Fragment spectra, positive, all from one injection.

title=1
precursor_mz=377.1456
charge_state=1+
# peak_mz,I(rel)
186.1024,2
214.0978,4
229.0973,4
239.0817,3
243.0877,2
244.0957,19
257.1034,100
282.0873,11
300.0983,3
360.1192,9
[M+H]+ of C17H20N4O6: Riboflavin, Cc1cc2nc3c(=O)[nH]c(=O)nc-3n(CC(O)C(O)C(O)CO)c2cc1C, or an isomer much like it. Retention 459 s.
Chance of each structure for C17H20N4O6 [M+H]+: 0.49 Riboflavin, Cc1cc2nc3c(=O)[nH]c(=O)nc-3n(CC(O)C(O)C(O)CO)c2cc1C; 0.51 other
Fragment ions: 229.0973 C13H13N2O2+ (C4H8N2O4 lost); 257.1034 C12H17O6+ (C5H4N4 lost)

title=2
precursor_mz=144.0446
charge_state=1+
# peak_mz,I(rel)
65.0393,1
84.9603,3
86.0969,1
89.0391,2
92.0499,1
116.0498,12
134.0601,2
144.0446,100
Ion formula C9H6NO+; adduct and structure open. Retention 456 s.
Fragment ions: 89.0391 C7H5+ (C2HNO lost); 116.0498 C8H6N+ (CO lost); 144.0446 C9H6NO+ precursor

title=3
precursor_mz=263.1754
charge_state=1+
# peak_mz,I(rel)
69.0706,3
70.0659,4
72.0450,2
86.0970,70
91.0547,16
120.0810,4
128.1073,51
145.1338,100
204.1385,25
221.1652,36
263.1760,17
Ion formula C15H23N2O2+; adduct and structure open. Likely class: Benzene and substituted derivatives. Retention 469 s.
Fragment ions: 70.0659 C4H8N+ (C11H15NO2 lost); 86.0970 C5H12N+ (C10H11NO2 lost); 91.0547 C7H7+ (C8H16N2O2 lost); 120.0810 C8H10N+ (C7H13NO2 lost); 128.1073 C7H14NO+ (C8H9NO lost); 145.1338 C7H17N2O+ (C8H6O lost); 204.1385 C13H18NO+ (C2H5NO lost); 221.1652 C13H21N2O+ (C2H2O lost); 263.1760 C15H23N2O2+ precursor

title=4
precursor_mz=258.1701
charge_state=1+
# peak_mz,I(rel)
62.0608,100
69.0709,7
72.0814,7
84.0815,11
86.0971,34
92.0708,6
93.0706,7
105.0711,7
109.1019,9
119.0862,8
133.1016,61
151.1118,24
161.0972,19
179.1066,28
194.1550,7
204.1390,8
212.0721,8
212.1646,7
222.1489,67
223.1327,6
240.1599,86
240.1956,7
Likely formula C13H23NO4 ([M+H]+, ion C13H24NO4+). Retention 469 s.
Fragment ions: 62.0608 C2H8NO+ (C11H16O3 lost); 69.0709 C5H9+ (C8H15NO4 lost); 72.0814 C4H10N+ (C9H14O4 lost); 84.0815 C5H10N+ (C8H14O4 lost); 86.0971 C5H12N+ (C8H12O4 lost); 92.0708 C3H10NO2+ (C10H14O2 lost); 93.0706 C7H9+ (C6H15NO4 lost); 105.0711 C8H9+ (C5H15NO4 lost); 109.1019 C8H13+ (C5H11NO4 lost); 119.0862 C9H11+ (C4H13NO4 lost); 133.1016 C10H13+ (C3H11NO4 lost); 151.1118 C10H15O+ (C3H9NO3 lost); 161.0972 C11H13O+ (C2H11NO3 lost); 179.1066 C11H15O2+ (C2H9NO2 lost); 194.1550 C12H20NO+ (CH2O2 + H2O lost); 204.1390 C13H18NO+ (3 H2O lost); 212.1646 C12H22NO2+ (CH2O2 lost); 222.1489 C13H20NO2+ (2 H2O lost); 240.1599 C13H22NO3+ (H2O lost)

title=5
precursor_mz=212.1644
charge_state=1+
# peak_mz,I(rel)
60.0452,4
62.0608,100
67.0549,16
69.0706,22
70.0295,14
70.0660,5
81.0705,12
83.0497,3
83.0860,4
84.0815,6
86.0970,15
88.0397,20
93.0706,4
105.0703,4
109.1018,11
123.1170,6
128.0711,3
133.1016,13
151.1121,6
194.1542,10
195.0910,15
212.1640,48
Ion formula C12H22NO2+; adduct and structure open. Retention 461 s.
Fragment ions: 60.0452 C2H6NO+ (C10H16O lost); 62.0608 C2H8NO+ (C10H14O lost); 67.0549 C5H7+ (C7H15NO2 lost); 69.0706 C5H9+ (C7H13NO2 lost); 70.0295 C3H4NO+ (C9H18O lost); 70.0660 C4H8N+ (C8H14O2 lost); 81.0705 C6H9+ (C6H13NO2 lost); 83.0860 C6H11+ (C6H11NO2 lost); 84.0815 C5H10N+ (C7H12O2 lost); 86.0970 C5H12N+ (C7H10O2 lost); 88.0397 C3H6NO2+ (C9H16 lost); 105.0703 C8H9+ (C4H13NO2 lost); 109.1018 C8H13+ (C4H9NO2 lost); 123.1170 C9H15+ (C3H7NO2 lost); 133.1016 C10H13+ (C2H9NO2 lost); 151.1121 C10H15O+ (C2H7NO lost); 194.1542 C12H20NO+ (H2O lost); 212.1640 C12H22NO2+ precursor

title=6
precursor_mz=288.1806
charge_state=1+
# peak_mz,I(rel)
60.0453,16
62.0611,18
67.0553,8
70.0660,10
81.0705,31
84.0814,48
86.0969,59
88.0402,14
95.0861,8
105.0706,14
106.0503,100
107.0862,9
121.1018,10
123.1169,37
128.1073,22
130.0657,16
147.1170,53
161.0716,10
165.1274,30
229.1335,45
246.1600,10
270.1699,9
Unknown. Retention 461 s.

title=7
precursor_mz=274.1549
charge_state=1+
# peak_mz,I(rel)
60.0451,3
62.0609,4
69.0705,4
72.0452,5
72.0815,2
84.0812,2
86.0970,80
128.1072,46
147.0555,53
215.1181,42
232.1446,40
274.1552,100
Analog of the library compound (COc1cc(NC(C)CCCNC(C)=O)c2ncccc2c1); mass difference -28.0313, -C2H4. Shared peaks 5, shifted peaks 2. Ion C15H20N3O2+, neutral C15H19N3O2. The formula is firmer than the structure. Retention 464 s.
Fragment ions: 60.0451 C2H6NO+; 69.0705 C5H9+; 72.0452 C3H6NO+; 86.0970 C5H12N+ (C10H8N2O2 lost); 128.1072 C7H14NO+ (C8H6N2O lost); 147.0555 C8H7N2O+ (C7H13NO lost); 215.1181 C13H15N2O+ (C2H5NO lost); 274.1552 C15H20N3O2+ precursor

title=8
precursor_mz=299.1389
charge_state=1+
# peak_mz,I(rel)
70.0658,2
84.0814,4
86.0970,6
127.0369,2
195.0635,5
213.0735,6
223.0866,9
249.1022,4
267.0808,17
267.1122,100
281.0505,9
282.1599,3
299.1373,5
No confident match or formula. Retention 467 s.

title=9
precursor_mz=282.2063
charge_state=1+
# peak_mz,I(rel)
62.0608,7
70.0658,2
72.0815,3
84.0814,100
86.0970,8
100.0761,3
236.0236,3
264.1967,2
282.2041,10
Ion formula C16H28NO3+; adduct and structure open. Retention 455 s.
Chance of each structure for C16H27NO3 [M+H]+: 0.24 CC=CCCCCC(=O)C(C)C(=O)N1CCCC1CO; 0.76 other
Fragment ions: 62.0608 C2H8NO+; 84.0814 C5H10N+ (C11H18O3 lost); 86.0970 C5H12N+ (C11H16O3 lost)

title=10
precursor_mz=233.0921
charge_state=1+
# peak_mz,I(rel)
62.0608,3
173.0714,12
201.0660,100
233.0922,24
Likely formula C12H12N2O3 ([M+H]+, ion C12H13N2O3+). Retention 461 s.
Chance of each structure for C12H12N2O3 [M+H]+: 0.13 methyl 3-(4-oxo-4aH-quinazolin-2-yl)propanoate, COC(=O)CCC1=NC(=O)C2C=CC=CC2=N1; 0.12 methyl 3-(3-oxo-4H-quinoxalin-2-yl)propanoate, COC(=O)CCc1nc2ccccc2[nH]c1=O; 0.05 methyl 2-(2-oxo-1,5-dihydro-1,5-benzodiazepin-4-yl)acetate, COC(=O)CC1=CC(=O)Nc2ccccc2N1; 0.70 other
Fragment ions: 173.0714 C10H9N2O+ (C2H4O2 lost); 201.0660 C11H9N2O2+ (CH4O lost); 233.0922 C12H13N2O3+ precursor

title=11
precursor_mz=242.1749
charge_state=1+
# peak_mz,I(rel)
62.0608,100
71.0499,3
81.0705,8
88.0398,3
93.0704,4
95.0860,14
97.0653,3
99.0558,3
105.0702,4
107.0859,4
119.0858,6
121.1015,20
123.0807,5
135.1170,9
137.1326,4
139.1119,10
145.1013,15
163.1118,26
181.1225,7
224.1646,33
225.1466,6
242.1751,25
Likely formula C13H23NO3 ([M+H]+, ion C13H24NO3+). Likely class: Organonitrogen compounds. Retention 462 s.
Fragment ions: 62.0608 C2H8NO+ (C11H16O2 lost); 81.0705 C6H9+ (C7H15NO3 lost); 93.0704 C7H9+ (C6H15NO3 lost); 95.0860 C7H11+ (C6H13NO3 lost); 119.0858 C9H11+ (C4H13NO3 lost); 121.1015 C9H13+ (C4H11NO3 lost); 123.0807 C8H11O+ (C5H13NO2 lost); 135.1170 C10H15+ (C3H9NO3 lost); 139.1119 C9H15O+ (C4H9NO2 lost); 145.1013 C11H13+ (C2H11NO3 lost); 163.1118 C11H15O+ (C2H9NO2 lost); 181.1225 C11H17O2+ (C2H7NO lost); 224.1646 C13H22NO2+ (H2O lost); 242.1751 C13H24NO3+ precursor

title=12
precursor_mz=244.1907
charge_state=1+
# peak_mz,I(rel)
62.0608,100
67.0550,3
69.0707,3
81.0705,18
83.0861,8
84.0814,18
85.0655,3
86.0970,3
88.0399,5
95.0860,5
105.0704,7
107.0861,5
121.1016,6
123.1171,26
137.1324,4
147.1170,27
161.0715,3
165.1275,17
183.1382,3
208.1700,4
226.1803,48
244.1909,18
Likely formula C13H25NO3 ([M+H]+, ion C13H26NO3+). Likely class: Organonitrogen compounds. Retention 465 s.
Chance of each structure for C13H25NO3 [M+H]+: 0.11 CC(=O)CCCCCCCCC(=O)NCCO (in silico); 0.89 other
Fragment ions: 62.0608 C2H8NO+ (C11H18O2 lost); 81.0705 C6H9+ (C7H17NO3 lost); 83.0861 C6H11+ (C7H15NO3 lost); 84.0814 C5H10N+ (C8H16O3 lost); 88.0399 C3H6NO2+ (C10H20O lost); 95.0860 C7H11+ (C6H15NO3 lost); 105.0704 C8H9+ (C5H17NO3 lost); 107.0861 C8H11+ (C5H15NO3 lost); 121.1016 C9H13+ (C4H13NO3 lost); 123.1171 C9H15+ (C4H11NO3 lost); 137.1324 C10H17+ (C3H9NO3 lost); 147.1170 C11H15+ (C2H11NO3 lost); 165.1275 C11H17O+ (C2H9NO2 lost); 208.1700 C13H22NO+ (2 H2O lost); 226.1803 C13H24NO2+ (H2O lost); 244.1909 C13H26NO3+ precursor

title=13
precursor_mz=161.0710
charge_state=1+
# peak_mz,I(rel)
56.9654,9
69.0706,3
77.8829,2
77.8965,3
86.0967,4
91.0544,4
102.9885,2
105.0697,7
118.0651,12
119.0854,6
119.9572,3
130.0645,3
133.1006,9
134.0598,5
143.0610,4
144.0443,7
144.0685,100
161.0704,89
Likely formula C9H8N2O ([M+H]+, ion C9H9N2O+). Retention 456 s.
Chance of each structure for C9H8N2O [M+H]+: 0.18 (NE)-N-(1H-indol-3-ylmethylidene)hydroxylamine, ON=Cc1c[nH]c2ccccc12; 0.05 Nc1cc[n+]([O-])c2ccccc12 (in silico); 0.05 1-oxidoquinolin-1-ium-3-amine, Nc1cc2ccccc2[n+]([O-])c1; 0.72 other
Fragment ions: 105.0697 C8H9+ (CN2O lost); 118.0651 C8H8N+ (HNCO lost); 134.0598 C8H8NO+ (HCN lost); 143.0610 C9H7N2+ (H2O lost); 144.0443 C9H6NO+ (NH3 lost); 144.0685 C9H8N2+•; 161.0704 C9H9N2O+ precursor

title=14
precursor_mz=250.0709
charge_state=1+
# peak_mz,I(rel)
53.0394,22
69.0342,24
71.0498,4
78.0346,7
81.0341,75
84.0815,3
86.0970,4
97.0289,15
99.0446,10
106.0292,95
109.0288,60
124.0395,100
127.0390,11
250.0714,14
Formula only (level 4): ion C12H12NO5+; adduct uncertain. Retention 467 s.
Fragment ions: 53.0394 C4H5+ (C8H7NO5 lost); 69.0342 C4H5O+ (C8H7NO4 lost); 78.0346 C5H4N+ (C7H8O5 lost); 81.0341 C5H5O+ (C7H7NO4 lost); 97.0289 C5H5O2+ (C7H7NO3 lost); 99.0446 C5H7O2+ (C7H5NO3 lost); 106.0292 C6H4NO+ (C6H8O4 lost); 109.0288 C6H5O2+ (C6H7NO3 lost); 124.0395 C6H6NO2+ (C6H6O3 lost); 127.0390 C6H7O3+ (C6H5NO2 lost); 250.0714 C12H12NO5+ precursor

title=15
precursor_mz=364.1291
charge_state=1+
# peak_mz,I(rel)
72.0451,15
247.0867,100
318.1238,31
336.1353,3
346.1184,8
Ion formula C20H18N3O4+; adduct and structure open. Retention 458 s.
Fragment ions: 72.0451 C3H6NO+; 247.0867 C16H11N2O+ (C4H7NO3 lost)

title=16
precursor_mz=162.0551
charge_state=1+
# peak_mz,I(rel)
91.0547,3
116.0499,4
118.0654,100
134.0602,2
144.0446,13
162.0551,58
C9H7NO2, seen as [M+H]+. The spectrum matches Indole-3-carboxylic acid, O=C(O)c1c[nH]c2ccccc12 (MSI level 2). Retention 456 s.
Fragment ions: 91.0547 C7H7+ (C2HNO2 lost); 116.0499 C8H6N+ (CH2O2 lost); 118.0654 C8H8N+ (CO2 lost); 134.0602 C8H8NO+ (CO lost); 144.0446 C9H6NO+ (H2O lost); 162.0551 C9H8NO2+ precursor

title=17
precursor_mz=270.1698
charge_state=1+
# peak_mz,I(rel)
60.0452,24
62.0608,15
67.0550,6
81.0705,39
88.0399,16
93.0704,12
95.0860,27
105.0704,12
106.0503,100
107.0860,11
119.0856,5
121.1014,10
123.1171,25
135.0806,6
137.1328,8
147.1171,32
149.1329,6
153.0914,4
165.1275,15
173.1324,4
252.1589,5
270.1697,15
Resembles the [M+H-H2O]+ spectrum of 3-hydroxylauroyl serine (CCCCCCCCCC(O)CC(=O)NC(CO)C(=O)O, m/z 286.2013); the precursor differs by -CH4. (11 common, 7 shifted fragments) Ion formula C14H24NO4+. The formula is firmer than the structure. Retention 459 s.
Fragment ions: 60.0452 C2H6NO+; 67.0550 C5H7+; 81.0705 C6H9+ (C8H15NO4 lost); 88.0399 C3H6NO2+ (C11H18O2 lost); 93.0704 C7H9+ (C7H15NO4 lost); 95.0860 C7H11+ (C7H13NO4 lost); 105.0704 C8H9+ (C6H15NO4 lost); 106.0503 C3H8NO3+ (C11H16O lost); 107.0860 C8H11+ (C6H13NO4 lost); 119.0856 C9H11+ (C5H13NO4 lost); 121.1014 C9H13+ (C5H11NO4 lost); 147.1171 C11H15+ (C3H9NO4 lost); 165.1275 C11H17O+ (C3H7NO3 lost); 270.1697 C14H24NO4+ precursor

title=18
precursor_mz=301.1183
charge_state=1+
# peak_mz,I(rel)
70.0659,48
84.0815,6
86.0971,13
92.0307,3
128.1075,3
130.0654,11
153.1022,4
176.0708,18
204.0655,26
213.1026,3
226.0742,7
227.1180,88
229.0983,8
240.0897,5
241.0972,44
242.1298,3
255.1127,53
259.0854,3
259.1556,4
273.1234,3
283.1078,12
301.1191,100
Likely formula C16H16N2O4 ([M+H]+, ion C16H17N2O4+). Retention 462 s.
Fragment ions: 70.0659 C4H8N+; 84.0815 C5H10N+; 130.0654 C9H8N+ (C7H9NO4 lost); 153.1022 C8H13N2O+ (C8H4O3 lost); 176.0708 C10H10NO2+ (C6H7NO2 lost); 204.0655 C11H10NO3+ (C5H7NO lost); 227.1180 C14H15N2O+ (C2H2O3 lost); 229.0983 C13H13N2O2+ (C3H4O2 lost); 301.1191 C16H17N2O4+ precursor

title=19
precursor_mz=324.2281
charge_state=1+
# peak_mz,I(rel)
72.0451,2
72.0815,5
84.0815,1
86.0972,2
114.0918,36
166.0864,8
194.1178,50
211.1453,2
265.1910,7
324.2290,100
Likely formula C17H29N3O3 ([M+H]+, ion C17H30N3O3+). Retention 467 s.
Fragment ions: 72.0815 C4H10N+; 86.0972 C5H12N+; 114.0918 C6H12NO+; 166.0864 C9H12NO2+ (C8H18N2O lost); 194.1178 C11H16NO2+ (C6H14N2O lost); 324.2290 C17H30N3O3+ precursor

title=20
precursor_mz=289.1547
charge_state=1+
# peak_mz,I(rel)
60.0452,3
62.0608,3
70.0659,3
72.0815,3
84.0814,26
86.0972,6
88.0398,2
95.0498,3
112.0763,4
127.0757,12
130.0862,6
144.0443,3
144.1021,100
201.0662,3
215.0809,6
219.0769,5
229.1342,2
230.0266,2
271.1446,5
Likely formula C16H20N2O3 ([M+H]+, ion C16H21N2O3+). Retention 470 s.
Fragment ions: 84.0814 C5H10N+; 86.0972 C5H12N+; 127.0757 C7H11O2+ (C9H10N2O lost); 130.0862 C6H12NO2+ (C10H9NO lost); 144.1021 C7H14NO2+ (C9H7NO lost); 219.0769 C11H11N2O3+ (C5H10 lost); 271.1446 C16H19N2O2+ (H2O lost)

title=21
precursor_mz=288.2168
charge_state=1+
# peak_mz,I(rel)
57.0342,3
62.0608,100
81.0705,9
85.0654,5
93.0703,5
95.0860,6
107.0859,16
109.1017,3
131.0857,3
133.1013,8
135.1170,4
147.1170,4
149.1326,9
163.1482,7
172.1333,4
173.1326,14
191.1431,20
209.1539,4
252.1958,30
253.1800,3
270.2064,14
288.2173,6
Ion formula C15H30NO4+; adduct and structure open. Retention 454 s.
Fragment ions: 62.0608 C2H8NO+; 81.0705 C6H9+; 85.0654 C5H9O+; 93.0703 C7H9+ (C8H21NO4 lost); 95.0860 C7H11+ (C8H19NO4 lost); 107.0859 C8H11+ (C7H19NO4 lost); 133.1013 C10H13+ (C5H17NO4 lost); 135.1170 C10H15+ (C5H15NO4 lost); 147.1170 C11H15+ (C4H15NO4 lost); 149.1326 C11H17+ (C4H13NO4 lost); 163.1482 C12H19+ (C3H11NO4 lost); 173.1326 C13H17+ (C2H13NO4 lost); 191.1431 C13H19O+ (C2H11NO3 lost); 288.2173 C15H30NO4+ precursor

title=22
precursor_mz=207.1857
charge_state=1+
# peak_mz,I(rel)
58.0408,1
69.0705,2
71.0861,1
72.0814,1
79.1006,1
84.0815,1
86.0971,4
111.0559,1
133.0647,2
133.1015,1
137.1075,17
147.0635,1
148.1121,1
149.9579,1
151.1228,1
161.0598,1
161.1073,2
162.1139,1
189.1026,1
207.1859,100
Likely formula C13H22N2 ([M+H]+, ion C13H23N2+). Retention 466 s.
Fragment ions: 69.0705 C5H9+ (C8H14N2 lost); 71.0861 C5H11+ (C8H12N2 lost); 72.0814 C4H10N+ (C9H13N lost); 84.0815 C5H10N+ (C8H13N lost); 86.0971 C5H12N+ (C8H11N lost); 133.1015 C10H13+ (C3H10N2 lost); 137.1075 C8H13N2+ (C5H10 lost); 148.1121 C10H14N+ (C3H9N lost); 151.1228 C9H15N2+ (C4H8 lost); 207.1859 C13H23N2+ precursor

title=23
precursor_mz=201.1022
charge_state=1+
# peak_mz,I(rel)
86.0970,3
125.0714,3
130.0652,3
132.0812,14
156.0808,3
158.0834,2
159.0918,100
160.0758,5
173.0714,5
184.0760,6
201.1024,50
Ion formula C12H13N2O+; adduct and structure open. Retention 461 s.
Fragment ions: 132.0812 C9H10N+ (C3H3NO lost); 159.0918 C10H11N2+ (C2H2O lost); 160.0758 C10H10NO+ (C2H3N lost); 173.0714 C10H9N2O+ (C2H4 lost); 184.0760 C12H10NO+ (NH3 lost); 201.1024 C12H13N2O+ precursor

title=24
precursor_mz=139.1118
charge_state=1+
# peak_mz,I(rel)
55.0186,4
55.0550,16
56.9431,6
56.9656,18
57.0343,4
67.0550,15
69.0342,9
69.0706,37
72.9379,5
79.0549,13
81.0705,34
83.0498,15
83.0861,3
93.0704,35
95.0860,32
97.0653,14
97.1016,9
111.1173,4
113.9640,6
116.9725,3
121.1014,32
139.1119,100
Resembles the [M+H-2H2O]+ spectrum of 10-Hydroxydecanoic acid (O=C(O)CCCCCCCCCO, m/z 153.1274); the precursor differs by -CH2. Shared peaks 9, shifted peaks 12. Ion formula C9H15O+. Treat the relationship as a lead only. Retention 463 s.
Fragment ions: 55.0186 C3H3O+ (C6H12 lost); 55.0550 C4H7+ (C5H8O lost); 57.0343 C3H5O+ (C6H10 lost); 67.0550 C5H7+ (C4H8O lost); 69.0342 C4H5O+ (C5H10 lost); 69.0706 C5H9+ (C4H6O lost); 79.0549 C6H7+ (C3H8O lost); 81.0705 C6H9+ (C3H6O lost); 83.0498 C5H7O+ (C4H8 lost); 83.0861 C6H11+ (C3H4O lost); 93.0704 C7H9+ (C2H6O lost); 95.0860 C7H11+ (C2H4O lost); 97.0653 C6H9O+ (C3H6 lost); 97.1016 C7H13+ (C2H2O lost); 111.1173 C8H15+ (CO lost); 121.1014 C9H13+ (H2O lost); 139.1119 C9H15O+ precursor

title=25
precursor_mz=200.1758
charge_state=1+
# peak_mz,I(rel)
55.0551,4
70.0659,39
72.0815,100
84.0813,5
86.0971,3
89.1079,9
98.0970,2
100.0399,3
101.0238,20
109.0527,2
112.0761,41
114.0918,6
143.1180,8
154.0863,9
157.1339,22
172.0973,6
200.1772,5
Ion formula C10H22N3O+; adduct and structure open. Retention 464 s.
Fragment ions: 55.0551 C4H7+ (C6H15N3O lost); 70.0659 C4H8N+ (C6H14N2O lost); 72.0815 C4H10N+ (C6H12N2O lost); 84.0813 C5H10N+ (C5H12N2O lost); 89.1079 C4H13N2+ (C6H9NO lost); 112.0761 C6H10NO+ (C4H12N2 lost); 114.0918 C6H12NO+ (C4H10N2 lost); 143.1180 C7H15N2O+ (C3H7N lost); 157.1339 C8H17N2O+ (C2H5N lost); 200.1772 C10H22N3O+ precursor

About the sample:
Species: Caenorhabditis elegans
Instrument: Q Exactive HF
Run details: genotype: glo-1 null mutant; method: MS2 acquisition: top5; material: spent medium (exo-metabolome)
Title: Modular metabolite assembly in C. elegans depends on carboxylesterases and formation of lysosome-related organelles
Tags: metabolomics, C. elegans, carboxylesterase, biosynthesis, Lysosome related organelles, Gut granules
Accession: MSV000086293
